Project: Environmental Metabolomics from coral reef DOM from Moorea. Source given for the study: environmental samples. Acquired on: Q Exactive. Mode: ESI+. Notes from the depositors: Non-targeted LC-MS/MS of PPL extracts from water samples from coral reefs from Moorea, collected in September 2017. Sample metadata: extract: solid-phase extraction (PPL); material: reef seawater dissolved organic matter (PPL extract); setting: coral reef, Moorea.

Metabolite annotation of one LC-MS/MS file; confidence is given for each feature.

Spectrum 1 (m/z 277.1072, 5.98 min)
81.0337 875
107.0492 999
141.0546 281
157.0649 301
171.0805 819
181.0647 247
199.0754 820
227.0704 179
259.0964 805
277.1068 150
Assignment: Composition C15H17O5+; not identified further.
Peak assignments: 277.1068 C15H17O5+ precursor; 259.0964 C15H15O4+ loss of H2O; 227.0704 C14H11O3+ loss of CH6O2; 199.0754 C13H11O2+ loss of C2H6O3; 181.0647 C13H9O+ loss of C2H8O4; 171.0805 C12H11O+; 157.0649 C11H9O+; 141.0546 C7H9O3+; 107.0492 C7H7O+; 81.0337 C5H5O+

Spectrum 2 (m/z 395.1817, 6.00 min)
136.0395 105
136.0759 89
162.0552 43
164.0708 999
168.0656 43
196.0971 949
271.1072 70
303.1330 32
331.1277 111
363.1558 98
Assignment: Unknown.

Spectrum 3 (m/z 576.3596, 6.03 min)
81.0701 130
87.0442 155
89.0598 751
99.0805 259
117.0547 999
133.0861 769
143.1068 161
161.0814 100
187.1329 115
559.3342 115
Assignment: Ion C25H54NO13+, likely [M+NH4]+ of C25H50O13; structure open.
Peak assignments: 559.3342 C25H51O13+ loss of NH3; 187.1329 C10H19O3+; 161.0814 C7H13O4+; 143.1068 C8H15O2+; 133.0861 C6H13O3+; 117.0547 C5H9O3+; 99.0805 C6H11O+; 89.0598 C4H9O2+; 87.0442 C4H7O2+; 81.0701 C6H9+

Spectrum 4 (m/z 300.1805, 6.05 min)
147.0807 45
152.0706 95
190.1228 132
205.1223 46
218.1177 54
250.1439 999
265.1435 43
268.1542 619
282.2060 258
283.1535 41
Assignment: Composition C15H26NO5+; not identified further.
Peak assignments: 283.1535 C15H23O5+ loss of NH3; 268.1542 C14H22NO4+ loss of CH4O; 265.1435 C15H21O4+ loss of H2O + NH3; 250.1439 C14H20NO3+ loss of CH6O2; 218.1177 C13H16NO2+ loss of C2H10O3; 205.1223 C13H17O2+ loss of C2H9NO3; 190.1228 C12H16NO+; 152.0706 C8H10NO2+; 147.0807 C10H11O+

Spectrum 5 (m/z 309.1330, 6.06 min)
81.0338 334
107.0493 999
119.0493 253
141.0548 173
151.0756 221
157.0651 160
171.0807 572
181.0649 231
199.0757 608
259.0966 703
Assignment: Ion C16H21O6+, likely [M+H]+ of C16H20O6; structure open.
Peak assignments: 259.0966 C15H15O4+ loss of CH6O2; 199.0757 C13H11O2+; 181.0649 C13H9O+; 171.0807 C12H11O+; 157.0651 C11H9O+; 151.0756 C9H11O2+; 141.0548 C7H9O3+; 119.0493 C8H7O+; 107.0493 C7H7O+; 81.0338 C5H5O+

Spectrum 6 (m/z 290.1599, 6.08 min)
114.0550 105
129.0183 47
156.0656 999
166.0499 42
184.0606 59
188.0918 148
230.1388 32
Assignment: Ion C13H24NO6+, likely [M+H]+ of C13H23NO6; structure open.
Peak assignments: 188.0918 C8H14NO4+; 156.0656 C7H10NO3+; 129.0183 C5H5O4+; 114.0550 C5H8NO2+

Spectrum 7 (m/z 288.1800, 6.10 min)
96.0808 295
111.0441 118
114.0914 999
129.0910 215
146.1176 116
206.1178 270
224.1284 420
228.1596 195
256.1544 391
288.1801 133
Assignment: Ion C14H26NO5+, likely [M+H]+ of C14H25NO5; structure open. Likely class: Fatty Acyls.
Peak assignments: 288.1801 C14H26NO5+ precursor; 256.1544 C13H22NO4+ loss of CH4O; 228.1596 C12H22NO3+ loss of C2H4O2; 224.1284 C12H18NO3+ loss of C2H8O2; 206.1178 C12H16NO2+ loss of C2H10O3; 146.1176 C7H16NO2+; 129.0910 C7H13O2+; 114.0914 C6H12NO+; 111.0441 C6H7O2+; 96.0808 C6H10N+
Structure candidates for C14H25NO5 [M+H]+, most likely first: COC(=O)CCCCCNC(=O)CCCCCC(=O)O (in silico): 10%; COC(=O)CCCCCNC(=O)CCCCC(=O)OC (in silico): 5%; not listed: 85%

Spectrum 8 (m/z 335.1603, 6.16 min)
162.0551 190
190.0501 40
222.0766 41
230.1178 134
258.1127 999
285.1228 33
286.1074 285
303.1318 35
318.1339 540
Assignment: Composition C17H23N2O5+; not identified further.
Peak assignments: 318.1339 C17H20NO5+ loss of NH3; 286.1074 C16H16NO4+ loss of CH7NO; 258.1127 C15H16NO3+ loss of C2H7NO2; 230.1178 C14H16NO2+; 222.0766 C11H12NO4+; 162.0551 C9H8NO2+

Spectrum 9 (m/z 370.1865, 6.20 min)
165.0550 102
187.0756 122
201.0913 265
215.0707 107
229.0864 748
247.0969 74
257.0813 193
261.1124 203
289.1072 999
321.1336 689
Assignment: Ion C18H28NO7+, likely [M+NH4]+ of C18H24O7; structure open.
Peak assignments: 321.1336 C17H21O6+ loss of CH7NO; 289.1072 C16H17O5+ loss of C2H11NO2; 261.1124 C15H17O4+; 257.0813 C15H13O4+; 201.0913 C13H13O2+; 187.0756 C12H11O2+; 165.0550 C9H9O3+

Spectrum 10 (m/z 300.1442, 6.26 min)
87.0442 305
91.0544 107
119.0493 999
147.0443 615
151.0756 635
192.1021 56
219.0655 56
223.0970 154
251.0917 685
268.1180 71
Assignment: Composition C14H22NO6+; not identified further.
Peak assignments: 268.1180 C13H18NO5+ loss of CH4O; 251.0917 C13H15O5+ loss of CH7NO; 223.0970 C12H15O4+ loss of C2H7NO2; 219.0655 C12H11O4+ loss of C2H11NO2; 192.1021 C11H14NO2+; 151.0756 C9H11O2+; 147.0443 C9H7O2+; 119.0493 C8H7O+; 91.0544 C7H7+; 87.0442 C4H7O2+

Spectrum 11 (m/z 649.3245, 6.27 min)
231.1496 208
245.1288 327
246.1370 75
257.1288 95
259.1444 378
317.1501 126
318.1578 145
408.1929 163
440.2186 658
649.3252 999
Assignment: No annotation.

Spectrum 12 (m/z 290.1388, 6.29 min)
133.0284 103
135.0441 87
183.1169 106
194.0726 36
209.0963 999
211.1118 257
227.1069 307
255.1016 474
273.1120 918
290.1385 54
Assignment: Ion C16H20NO4+, likely [M+NH4]+ of C16H16O4; structure open.
Peak assignments: 290.1385 C16H20NO4+ precursor; 273.1120 C16H17O4+ loss of NH3; 255.1016 C16H15O3+ loss of H2O + NH3; 227.1069 C15H15O2+ loss of CH5NO2; 211.1118 C15H15O+ loss of CH5NO3; 209.0963 C15H13O+ loss of CH7NO3; 183.1169 C14H15+; 135.0441 C8H7O2+; 133.0284 C8H5O2+

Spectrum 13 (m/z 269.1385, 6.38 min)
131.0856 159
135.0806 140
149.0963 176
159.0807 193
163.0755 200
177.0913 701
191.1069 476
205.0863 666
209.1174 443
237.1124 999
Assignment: Composition C14H21O5+; not identified further.
Peak assignments: 237.1124 C13H17O4+ loss of CH4O; 209.1174 C12H17O3+ loss of C2H4O2; 205.0863 C12H13O3+ loss of C2H8O2; 191.1069 C12H15O2+ loss of C2H6O3; 177.0913 C11H13O2+ loss of C3H8O3; 163.0755 C10H11O2+; 159.0807 C11H11O+; 149.0963 C10H13O+; 135.0806 C9H11O+; 131.0856 C10H11+

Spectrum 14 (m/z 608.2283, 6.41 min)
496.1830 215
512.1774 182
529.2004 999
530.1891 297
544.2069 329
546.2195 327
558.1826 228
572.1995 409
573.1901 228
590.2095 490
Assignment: No confident match or formula.

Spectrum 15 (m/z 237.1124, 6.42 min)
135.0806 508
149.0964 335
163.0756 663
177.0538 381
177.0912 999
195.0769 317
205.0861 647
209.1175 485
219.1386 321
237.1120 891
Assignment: Composition C13H17O4+; not identified further. Possibly an in-source product of 13.
Peak assignments: 237.1120 C13H17O4+ precursor; 209.1175 C12H17O3+ loss of CO; 205.0861 C12H13O3+ loss of CH4O; 177.0912 C11H13O2+ loss of C2H4O2; 163.0756 C10H11O2+ loss of C3H6O2; 149.0964 C10H13O+ loss of C3H4O3; 135.0806 C9H11O+

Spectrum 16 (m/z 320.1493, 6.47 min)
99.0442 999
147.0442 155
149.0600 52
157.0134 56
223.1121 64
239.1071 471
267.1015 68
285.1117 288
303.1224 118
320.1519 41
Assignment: Best ion formula, uncertain: C17H22NO5+.
Peak assignments: 320.1519 C17H22NO5+ precursor; 303.1224 C17H19O5+ loss of NH3; 285.1117 C17H17O4+ loss of H2O + NH3; 267.1015 C17H15O3+ loss of 2 H2O + NH3; 239.1071 C16H15O2+ loss of CH7NO3; 223.1121 C16H15O+ loss of CH7NO4; 157.0134 C6H5O5+; 149.0600 C9H9O2+; 147.0442 C9H7O2+; 99.0442 C5H7O2+

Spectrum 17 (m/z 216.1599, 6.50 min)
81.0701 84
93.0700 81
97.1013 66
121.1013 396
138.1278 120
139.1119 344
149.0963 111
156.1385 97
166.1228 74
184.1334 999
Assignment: Ion C11H22NO3+, likely [M+H]+ of C11H21NO3; structure open.
Peak assignments: 184.1334 C10H18NO2+ loss of CH4O; 166.1228 C10H16NO+ loss of CH6O2; 156.1385 C9H18NO+ loss of C2H4O2; 149.0963 C10H13O+ loss of CH9NO2; 139.1119 C9H15O+ loss of C2H7NO2; 138.1278 C9H16N+ loss of C2H6O3; 121.1013 C9H13+ loss of C2H9NO3; 97.1013 C7H13+; 93.0700 C7H9+; 81.0701 C6H9+

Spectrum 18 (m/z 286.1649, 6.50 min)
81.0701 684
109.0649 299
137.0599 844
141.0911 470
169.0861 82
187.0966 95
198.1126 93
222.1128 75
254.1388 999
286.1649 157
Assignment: Ion C14H24NO5+, likely [M+H]+ of C14H23NO5; structure open.
Peak assignments: 286.1649 C14H24NO5+ precursor; 254.1388 C13H20NO4+ loss of CH4O; 222.1128 C12H16NO3+ loss of C2H8O2; 198.1126 C10H16NO3+ loss of C4H8O2; 187.0966 C9H15O4+ loss of C5H9NO; 169.0861 C9H13O3+; 141.0911 C8H13O2+; 137.0599 C8H9O2+; 109.0649 C7H9O+; 81.0701 C6H9+

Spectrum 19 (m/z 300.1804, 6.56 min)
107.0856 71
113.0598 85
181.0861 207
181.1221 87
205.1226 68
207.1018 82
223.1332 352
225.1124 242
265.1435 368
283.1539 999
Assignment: Ion C15H26NO5+, likely [M+NH4]+ of C15H22O5; structure open.
Peak assignments: 283.1539 C15H23O5+ loss of NH3; 265.1435 C15H21O4+ loss of H2O + NH3; 225.1124 C12H17O4+ loss of C3H9NO; 223.1332 C13H19O3+ loss of C2H7NO2; 207.1018 C12H15O3+ loss of C3H11NO2; 205.1226 C13H17O2+ loss of C2H9NO3; 181.1221 C11H17O2+; 181.0861 C10H13O3+; 113.0598 C6H9O2+; 107.0856 C8H11+

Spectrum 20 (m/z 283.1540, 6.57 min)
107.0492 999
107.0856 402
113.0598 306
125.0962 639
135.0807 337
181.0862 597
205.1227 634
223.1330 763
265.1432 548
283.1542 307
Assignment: Composition C15H23O5+; not identified further.
Peak assignments: 283.1542 C15H23O5+ precursor; 265.1432 C15H21O4+ loss of H2O; 223.1330 C13H19O3+ loss of C2H4O2; 205.1227 C13H17O2+ loss of C2H6O3; 181.0862 C10H13O3+; 135.0807 C9H11O+; 125.0962 C8H13O+; 113.0598 C6H9O2+; 107.0856 C8H11+; 107.0492 C7H7O+

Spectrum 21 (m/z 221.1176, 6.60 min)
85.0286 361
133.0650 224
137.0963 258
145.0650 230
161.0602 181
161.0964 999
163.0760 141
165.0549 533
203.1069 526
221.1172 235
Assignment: Composition C13H17O3+; not identified further.
Peak assignments: 221.1172 C13H17O3+ precursor; 203.1069 C13H15O2+ loss of H2O; 165.0549 C9H9O3+ loss of C4H8; 163.0760 C10H11O2+ loss of C3H6O; 161.0964 C11H13O+ loss of C2H4O2; 161.0602 C10H9O2+ loss of C3H8O; 145.0650 C10H9O+ loss of C3H8O2; 137.0963 C9H13O+ loss of C4H4O2; 133.0650 C9H9O+ loss of C4H8O2; 85.0286 C4H5O2+

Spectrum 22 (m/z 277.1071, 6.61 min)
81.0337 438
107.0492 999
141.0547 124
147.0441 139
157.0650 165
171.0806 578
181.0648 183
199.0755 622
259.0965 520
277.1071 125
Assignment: Composition C15H17O5+; not identified further.
Peak assignments: 277.1071 C15H17O5+ precursor; 259.0965 C15H15O4+ loss of H2O; 199.0755 C13H11O2+ loss of C2H6O3; 181.0648 C13H9O+ loss of C2H8O4; 171.0806 C12H11O+; 157.0650 C11H9O+; 147.0441 C9H7O2+; 141.0547 C7H9O3+; 107.0492 C7H7O+; 81.0337 C5H5O+

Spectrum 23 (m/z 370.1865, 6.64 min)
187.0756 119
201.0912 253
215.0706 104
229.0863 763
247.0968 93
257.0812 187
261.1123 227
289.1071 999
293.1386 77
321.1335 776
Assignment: Ion C18H28NO7+, likely [M+NH4]+ of C18H24O7; structure open.
Peak assignments: 321.1335 C17H21O6+ loss of CH7NO; 293.1386 C16H21O5+ loss of C2H7NO2; 289.1071 C16H17O5+ loss of C2H11NO2; 261.1123 C15H17O4+; 257.0812 C15H13O4+; 201.0912 C13H13O2+; 187.0756 C12H11O2+

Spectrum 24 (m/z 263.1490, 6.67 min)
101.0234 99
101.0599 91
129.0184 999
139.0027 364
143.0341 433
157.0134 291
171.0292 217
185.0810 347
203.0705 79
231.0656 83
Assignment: Ion C12H23O6+, likely [M+H]+ of C12H22O6; structure open.
Peak assignments: 185.0810 C9H13O4+ loss of C3H10O2; 143.0341 C6H7O4+; 129.0184 C5H5O4+; 101.0599 C5H9O2+; 101.0234 C4H5O3+

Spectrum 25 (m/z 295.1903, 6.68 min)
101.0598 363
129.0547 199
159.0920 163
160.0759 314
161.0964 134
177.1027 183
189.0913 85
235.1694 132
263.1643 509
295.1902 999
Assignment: Composition C17H27O4+; not identified further.
Peak assignments: 295.1902 C17H27O4+ precursor; 263.1643 C16H23O3+ loss of CH4O; 235.1694 C15H23O2+ loss of C2H4O2; 161.0964 C11H13O+; 129.0547 C6H9O3+; 101.0598 C5H9O2+

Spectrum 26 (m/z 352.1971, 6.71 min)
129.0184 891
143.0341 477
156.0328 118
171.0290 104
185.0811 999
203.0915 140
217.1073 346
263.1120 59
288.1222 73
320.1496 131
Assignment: Ion C15H30NO8+, likely [M+NH4]+ of C15H26O8; structure open.
Peak assignments: 263.1120 C11H19O7+ loss of C4H11NO; 217.1073 C10H17O5+; 203.0915 C9H15O5+; 185.0811 C9H13O4+; 171.0290 C7H7O5+; 143.0341 C6H7O4+; 129.0184 C5H5O4+

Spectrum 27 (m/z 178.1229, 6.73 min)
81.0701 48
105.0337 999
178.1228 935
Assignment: Composition C11H16NO+; not identified further.
Peak assignments: 178.1228 C11H16NO+ precursor; 105.0337 C7H5O+ loss of C4H11N; 81.0701 C6H9+ loss of C5H7NO

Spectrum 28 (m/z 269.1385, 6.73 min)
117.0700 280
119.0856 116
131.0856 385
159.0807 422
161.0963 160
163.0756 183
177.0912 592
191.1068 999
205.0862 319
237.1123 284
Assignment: Ion C14H21O5+, likely [M+H]+ of C14H20O5; structure open.
Peak assignments: 237.1123 C13H17O4+ loss of CH4O; 205.0862 C12H13O3+ loss of C2H8O2; 191.1068 C12H15O2+ loss of C2H6O3; 177.0912 C11H13O2+ loss of C3H8O3; 163.0756 C10H11O2+; 161.0963 C11H13O+; 159.0807 C11H11O+; 131.0856 C10H11+; 119.0856 C9H11+; 117.0700 C9H9+

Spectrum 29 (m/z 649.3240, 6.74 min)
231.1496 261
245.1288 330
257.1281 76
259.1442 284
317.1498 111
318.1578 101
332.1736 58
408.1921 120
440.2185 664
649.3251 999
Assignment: No confident match or formula.

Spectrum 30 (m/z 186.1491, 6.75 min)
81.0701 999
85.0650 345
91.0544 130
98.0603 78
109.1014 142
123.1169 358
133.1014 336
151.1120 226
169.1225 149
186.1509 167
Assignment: Composition C10H20NO2+; not identified further.
Peak assignments: 186.1509 C10H20NO2+ precursor; 169.1225 C10H17O2+ loss of NH3; 151.1120 C10H15O+ loss of H2O + NH3; 133.1014 C10H13+ loss of 2 H2O + NH3; 123.1169 C9H15+ loss of CH5NO2; 109.1014 C8H13+ loss of C2H7NO2; 98.0603 C5H8NO+ loss of C5H12O; 91.0544 C7H7+ loss of C3H13NO2; 85.0650 C5H9O+; 81.0701 C6H9+

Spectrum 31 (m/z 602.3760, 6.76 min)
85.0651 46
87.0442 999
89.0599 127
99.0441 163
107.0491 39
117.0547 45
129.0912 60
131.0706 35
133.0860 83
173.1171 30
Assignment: Ion C27H56NO13+, likely [M+NH4]+ of C27H52O13; structure open.
Peak assignments: 133.0860 C6H13O3+; 129.0912 C7H13O2+; 117.0547 C5H9O3+; 99.0441 C5H7O2+; 89.0599 C4H9O2+; 87.0442 C4H7O2+; 85.0651 C5H9O+
Structure candidates for C27H52O13 [M+NH4]+, most likely first: C=CCOCCOCCOCCOCCOCCOCCOCCOCCOCCOCCOCCOC(C)=O: 16%; C#CCOCCOCCOCCOCCOCCOCCOCCOCCOCCOCCOCCOCCO: 8%; C=CCOCCOCCOCCOCCOCCOCCOCCOCCOCCOCCOCCC(=O)OC: 5%; not listed: 71%

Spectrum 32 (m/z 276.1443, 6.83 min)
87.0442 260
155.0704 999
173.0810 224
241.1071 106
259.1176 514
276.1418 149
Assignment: Composition C12H22NO6+; not identified further.
Peak assignments: 276.1418 C12H22NO6+ precursor; 259.1176 C12H19O6+ loss of NH3; 241.1071 C12H17O5+ loss of H2O + NH3; 173.0810 C8H13O4+; 155.0704 C8H11O3+; 87.0442 C4H7O2+

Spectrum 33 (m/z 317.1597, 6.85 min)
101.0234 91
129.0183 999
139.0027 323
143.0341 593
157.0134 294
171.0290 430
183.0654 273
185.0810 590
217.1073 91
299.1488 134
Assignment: Composition C15H25O7+; not identified further. Likely class: Carboxylic acids and derivatives.
Peak assignments: 299.1488 C15H23O6+ loss of H2O; 217.1073 C10H17O5+; 185.0810 C9H13O4+; 183.0654 C9H11O4+; 171.0290 C7H7O5+; 157.0134 C6H5O5+; 143.0341 C6H7O4+; 129.0183 C5H5O4+; 101.0234 C4H5O3+

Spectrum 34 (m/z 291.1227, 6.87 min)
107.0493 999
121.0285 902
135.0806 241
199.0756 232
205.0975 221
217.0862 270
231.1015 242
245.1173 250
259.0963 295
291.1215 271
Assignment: Ion C16H19O5+, likely [M+H]+ of C16H18O5; structure open.
Peak assignments: 291.1215 C16H19O5+ precursor; 259.0963 C15H15O4+ loss of CH4O; 245.1173 C15H17O3+ loss of CH2O2; 231.1015 C14H15O3+ loss of C2H4O2; 217.0862 C13H13O3+ loss of C3H6O2; 199.0756 C13H11O2+ loss of C3H8O3; 135.0806 C9H11O+; 121.0285 C7H5O2+; 107.0493 C7H7O+

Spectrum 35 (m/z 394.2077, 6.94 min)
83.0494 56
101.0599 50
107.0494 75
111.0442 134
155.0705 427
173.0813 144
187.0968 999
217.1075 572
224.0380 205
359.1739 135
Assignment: Ion C17H32NO9+, likely [M+NH4]+ of C17H28O9; structure open. Likely class: Carboxylic acids and derivatives.
Peak assignments: 217.1075 C10H17O5+; 187.0968 C9H15O4+; 173.0813 C8H13O4+; 155.0705 C8H11O3+; 111.0442 C6H7O2+; 107.0494 C7H7O+; 101.0599 C5H9O2+; 83.0494 C5H7O+
Structure candidates for C17H28O9 [M+NH4]+, most likely first: COC(=O)CCCCC(=O)OCCOCCOC(=O)CCCCC(=O)O (in silico): 14%; not listed: 86%

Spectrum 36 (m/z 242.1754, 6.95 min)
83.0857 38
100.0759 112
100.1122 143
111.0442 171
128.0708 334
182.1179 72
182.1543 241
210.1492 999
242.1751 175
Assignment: Composition C13H24NO3+; not identified further.
Peak assignments: 242.1751 C13H24NO3+ precursor; 210.1492 C12H20NO2+ loss of CH4O; 182.1543 C11H20NO+ loss of C2H4O2; 182.1179 C10H16NO2+ loss of C3H8O; 128.0708 C6H10NO2+; 111.0442 C6H7O2+; 100.1122 C6H14N+; 100.0759 C5H10NO+

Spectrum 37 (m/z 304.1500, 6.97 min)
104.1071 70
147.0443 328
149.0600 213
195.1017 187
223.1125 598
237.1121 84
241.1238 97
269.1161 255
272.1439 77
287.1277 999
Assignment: Unassigned.

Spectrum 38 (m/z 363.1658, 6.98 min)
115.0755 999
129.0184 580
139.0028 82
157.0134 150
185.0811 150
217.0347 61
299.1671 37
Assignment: Ion C16H27O9+, likely [M+H]+ of C16H26O9; structure open.
Peak assignments: 217.0347 C8H9O7+; 185.0811 C9H13O4+; 157.0134 C6H5O5+; 129.0184 C5H5O4+; 115.0755 C6H11O2+
